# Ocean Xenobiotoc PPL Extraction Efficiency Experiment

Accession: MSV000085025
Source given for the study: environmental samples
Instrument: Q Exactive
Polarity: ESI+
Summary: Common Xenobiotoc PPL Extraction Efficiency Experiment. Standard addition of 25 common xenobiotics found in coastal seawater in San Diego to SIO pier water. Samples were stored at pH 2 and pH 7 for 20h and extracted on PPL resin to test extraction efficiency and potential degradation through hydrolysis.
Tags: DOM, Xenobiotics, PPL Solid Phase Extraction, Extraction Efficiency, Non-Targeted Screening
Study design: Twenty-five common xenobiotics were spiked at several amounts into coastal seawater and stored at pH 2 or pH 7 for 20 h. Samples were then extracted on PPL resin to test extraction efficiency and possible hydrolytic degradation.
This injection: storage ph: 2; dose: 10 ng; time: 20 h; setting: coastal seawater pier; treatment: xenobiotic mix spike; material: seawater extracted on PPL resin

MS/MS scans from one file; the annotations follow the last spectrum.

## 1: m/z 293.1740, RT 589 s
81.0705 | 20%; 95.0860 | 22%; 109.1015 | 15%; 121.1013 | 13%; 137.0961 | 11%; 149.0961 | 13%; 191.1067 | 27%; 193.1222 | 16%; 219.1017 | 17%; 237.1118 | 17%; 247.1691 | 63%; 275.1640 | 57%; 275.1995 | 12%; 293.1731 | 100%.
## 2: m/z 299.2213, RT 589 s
81.0704 | 24% "C6H9+"; 93.0703 | 17% "C7H9+"; 95.0859 | 32% "C7H11+"; 107.0858 | 18% "C8H11+ (C9H20O4 lost)"; 109.1015 | 24% "C8H13+ (C9H18O4 lost)"; 121.1013 | 27%; 133.1012 | 21%; 135.1168 | 17% "C10H15+ (C7H16O4 lost)"; 147.1167 | 16% "C11H15+ (C6H16O4 lost)"; 203.1793 | 17% "C15H23+ (C2H8O4 lost)"; 217.1947 | 18% "C16H25+ (CH6O4 lost)"; 235.1690 | 22% "C15H23O2+ (C2H8O2 lost)"; 235.2053 | 30% "C16H27O+ (CH2O2 + H2O lost)"; 263.2003 | 100% "C17H27O2+ (2 H2O lost)".
## 3: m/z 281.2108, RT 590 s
81.0704 | 53% "C6H9+"; 93.0703 | 34% "C7H9+ (C10H20O3 lost)"; 95.0859 | 65% "C7H11+ (C10H18O3 lost)"; 107.0858 | 34% "C8H11+ (C9H18O3 lost)"; 109.1014 | 46% "C8H13+ (C9H16O3 lost)"; 115.0392 | 46% "C5H7O3+ (C12H22 lost)"; 119.0857 | 41% "C9H11+ (C8H18O3 lost)"; 121.1013 | 35%; 133.1012 | 46%; 147.1167 | 40% "C11H15+ (C6H14O3 lost)"; 235.2054 | 40% "C16H27O+ (CH2O2 lost)"; 249.1482 | 77%; 263.2002 | 100% "C17H27O2+ (H2O lost)"; 281.2103 | 38% "precursor".

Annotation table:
1 (293.1740): Unknown.
2 (299.2213): Ion formula C17H31O4+; adduct and structure open.
3 (281.2108): Ion formula C17H29O3+; adduct and structure open.
